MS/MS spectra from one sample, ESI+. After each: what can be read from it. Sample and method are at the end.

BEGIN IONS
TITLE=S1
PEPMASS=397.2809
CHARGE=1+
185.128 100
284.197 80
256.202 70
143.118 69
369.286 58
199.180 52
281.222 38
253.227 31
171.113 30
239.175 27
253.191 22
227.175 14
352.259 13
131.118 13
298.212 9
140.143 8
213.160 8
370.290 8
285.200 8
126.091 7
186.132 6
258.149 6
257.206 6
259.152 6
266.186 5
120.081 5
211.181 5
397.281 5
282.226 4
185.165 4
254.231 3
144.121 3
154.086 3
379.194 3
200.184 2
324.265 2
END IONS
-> Likely formula C20H36N4O4 ([M+H]+, ion C20H37N4O4+). Likely class: Carboxylic acids and derivatives. Estimated probability 1.00. Eluted at 4.5 min.
Assigned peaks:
  120.081 = C8H10N+
  126.091 = C7H12NO+
  131.118 = C6H15N2O+
  140.143 = C9H18N+
  143.118 = C7H15N2O+
  171.113 = C8H15N2O2+
  185.128 = C9H17N2O2+
  185.165 = C10H21N2O+
  199.180 = C11H23N2O+
  211.181 = C12H23N2O+
  213.160 = C11H21N2O2+
  227.175 = C12H23N2O2+
  239.175 = C13H23N2O2+
  253.191 = C14H25N2O2+
  253.227 = C15H29N2O+
  256.202 = C13H26N3O2+
  266.186 = C14H24N3O2+
  281.222 = C16H29N2O2+
  284.197 = C14H26N3O3+
  298.212 = C15H28N3O3+ loss of C5H9NO
  352.259 = C19H34N3O3+ loss of CH3NO
  369.286 = C19H37N4O3+ loss of CO
  397.281 = C20H37N4O4+ precursor

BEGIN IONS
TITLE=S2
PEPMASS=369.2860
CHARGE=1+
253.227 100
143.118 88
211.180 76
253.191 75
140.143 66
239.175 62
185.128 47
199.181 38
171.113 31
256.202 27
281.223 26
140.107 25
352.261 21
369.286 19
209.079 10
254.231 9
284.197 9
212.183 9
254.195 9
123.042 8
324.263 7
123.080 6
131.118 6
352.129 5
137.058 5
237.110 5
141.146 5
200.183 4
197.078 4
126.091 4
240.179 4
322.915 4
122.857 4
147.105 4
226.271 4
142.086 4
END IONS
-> Ion formula probably C19H37N4O3+. Estimated probability 0.82. Eluted at 4.6 min.
Assigned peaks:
  123.080 = C8H11O+
  126.091 = C7H12NO+
  131.118 = C6H15N2O+
  140.107 = C8H14NO+
  140.143 = C9H18N+
  143.118 = C7H15N2O+
  171.113 = C8H15N2O2+
  185.128 = C9H17N2O2+
  199.181 = C11H23N2O+
  211.180 = C12H23N2O+
  239.175 = C13H23N2O2+
  253.191 = C14H25N2O2+
  253.227 = C15H29N2O+
  256.202 = C13H26N3O2+
  281.223 = C16H29N2O2+ loss of C3H8N2O
  284.197 = C14H26N3O3+ loss of C5H11N
  352.261 = C19H34N3O3+ loss of NH3
  369.286 = C19H37N4O3+ precursor

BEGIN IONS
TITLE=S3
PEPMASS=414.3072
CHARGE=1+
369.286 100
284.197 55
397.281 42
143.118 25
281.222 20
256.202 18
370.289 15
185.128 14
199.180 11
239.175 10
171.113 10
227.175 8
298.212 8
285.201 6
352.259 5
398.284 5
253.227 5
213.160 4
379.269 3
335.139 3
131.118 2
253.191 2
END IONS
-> Likely formula C20H36N4O4 ([M+NH4]+, ion C20H40N5O4+). Likely class: Carboxylic acids and derivatives. Estimated probability 0.92. Eluted at 4.7 min.
Assigned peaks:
  143.118 = C7H15N2O+
  171.113 = C8H15N2O2+
  185.128 = C9H17N2O2+
  199.180 = C11H23N2O+
  213.160 = C11H21N2O2+
  227.175 = C12H23N2O2+
  239.175 = C13H23N2O2+
  253.227 = C15H29N2O+
  256.202 = C13H26N3O2+
  281.222 = C16H29N2O2+
  284.197 = C14H26N3O3+
  298.212 = C15H28N3O3+
  352.259 = C19H34N3O3+ loss of CH6N2O
  369.286 = C19H37N4O3+ loss of CH3NO
  397.281 = C20H37N4O4+ loss of NH3

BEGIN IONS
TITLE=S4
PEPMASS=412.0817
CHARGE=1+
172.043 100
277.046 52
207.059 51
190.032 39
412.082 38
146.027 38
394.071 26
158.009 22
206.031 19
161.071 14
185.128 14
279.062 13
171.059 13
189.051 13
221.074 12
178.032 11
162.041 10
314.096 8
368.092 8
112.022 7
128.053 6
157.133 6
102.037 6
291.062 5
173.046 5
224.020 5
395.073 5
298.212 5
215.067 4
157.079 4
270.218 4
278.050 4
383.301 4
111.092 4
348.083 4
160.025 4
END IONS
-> Likely formula C17H21N3O3S3 ([M+H]+, ion C17H22N3O3S3+). Likely class: Carboxylic acids and derivatives. Estimated probability 0.94. Eluted at 5.0 min.
Possible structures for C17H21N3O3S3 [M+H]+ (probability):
  CN1C(C(=O)O)CSC1C1CSC(C2CSC(c3ccccc3O)=N2)N1 (in silico): 5%
  CC1(C(=O)O)CSC(C2CSC(C3CSC(c4ccccc4O)=N3)N2)N1 (in silico): 5%
  not listed: 90%
Assigned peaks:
  102.037 = C4H8NS+
  112.022 = C5H6NS+
  128.053 = C6H10NS+
  146.027 = C5H8NO2S+
  157.079 = C7H13N2S+
  157.133 = C8H17N2O+
  158.009 = C6H8NS2+
  161.071 = C9H9N2O+
  162.041 = C6H12NS2+
  171.059 = C7H11N2OS+
  172.043 = C7H10NO2S+
  178.032 = C9H8NOS+
  185.128 = C9H17N2O2+
  189.051 = C7H13N2S2+
  190.032 = C10H8NOS+
  206.031 = C7H12NO2S2+
  207.059 = C10H11N2OS+
  215.067 = C9H15N2S2+
  221.074 = C11H13N2OS+
  224.020 = C10H10NOS2+
  277.046 = C13H13N2OS2+
  279.062 = C13H15N2OS2+
  291.062 = C14H15N2OS2+
  314.096 = C16H16N3O2S+ loss of CH6OS2
  368.092 = C16H22N3OS3+ loss of CO2
  394.071 = C17H20N3O2S3+ loss of H2O
  412.082 = C17H22N3O3S3+ precursor

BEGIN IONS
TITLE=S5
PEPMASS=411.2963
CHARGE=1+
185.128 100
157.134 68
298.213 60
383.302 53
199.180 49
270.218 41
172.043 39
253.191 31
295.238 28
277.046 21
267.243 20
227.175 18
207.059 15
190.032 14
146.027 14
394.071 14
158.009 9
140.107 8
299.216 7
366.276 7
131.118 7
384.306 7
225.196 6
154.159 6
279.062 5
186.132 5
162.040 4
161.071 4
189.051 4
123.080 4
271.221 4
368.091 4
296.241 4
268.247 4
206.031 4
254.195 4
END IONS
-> Likely formula C21H38N4O4 ([M+H]+, ion C21H39N4O4+). Likely class: Carboxylic acids and derivatives. Estimated probability 0.97. Eluted at 5.1 min.
Assigned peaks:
  123.080 = C8H11O+
  131.118 = C6H15N2O+
  140.107 = C8H14NO+
  154.159 = C10H20N+
  157.134 = C8H17N2O+
  161.071 = C9H9N2O+
  185.128 = C9H17N2O2+
  199.180 = C11H23N2O+
  225.196 = C13H25N2O+
  227.175 = C12H23N2O2+
  253.191 = C14H25N2O2+
  267.243 = C16H31N2O+
  270.218 = C14H28N3O2+
  295.238 = C17H31N2O2+
  298.213 = C15H28N3O3+
  366.276 = C20H36N3O3+ loss of CH3NO
  383.302 = C20H39N4O3+ loss of CO

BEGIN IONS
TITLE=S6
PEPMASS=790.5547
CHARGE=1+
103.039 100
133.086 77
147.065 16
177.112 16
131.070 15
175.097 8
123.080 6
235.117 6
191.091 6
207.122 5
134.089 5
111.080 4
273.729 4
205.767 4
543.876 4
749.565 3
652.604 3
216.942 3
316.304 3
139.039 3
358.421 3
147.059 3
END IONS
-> Likely formula C38H76O15 ([M+NH4]+, ion C38H80NO15+). Estimated probability 0.92. Eluted at 7.7 min.
Possible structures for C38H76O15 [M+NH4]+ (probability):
  CCCCCCCCOCCOCCOCCOCCOCCOCCOCCOCCOCCOCCOCCOCCOCC(=O)OC(C)(C)C: 11%
  CCCCCCCCCCCCOCCOCCOCCOCCOCCOCCOCCOCCOCCOCCOCCOCCOCC(=O)O: 4%
  not listed: 85%
Assigned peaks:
  103.039 = C4H7O3+
  123.080 = C8H11O+
  131.070 = C6H11O3+
  133.086 = C6H13O3+
  147.065 = C6H11O4+
  175.097 = C8H15O4+
  177.112 = C8H17O4+
  191.091 = C8H15O5+
  207.122 = C9H19O5+
  235.117 = C10H19O6+

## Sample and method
Organism or sample type: Tumebacillus sp. BK434
Acquired on: Q Exactive
Preparation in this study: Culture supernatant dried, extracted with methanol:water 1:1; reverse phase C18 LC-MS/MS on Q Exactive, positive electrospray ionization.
Material: culture supernatant
Extract: methanol-water (1:1)
Method: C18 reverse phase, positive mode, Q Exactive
Strain: Tumebacillus sp. BK434
Medium: R2A
Project: Populus trees 153 microbial isolates
Repository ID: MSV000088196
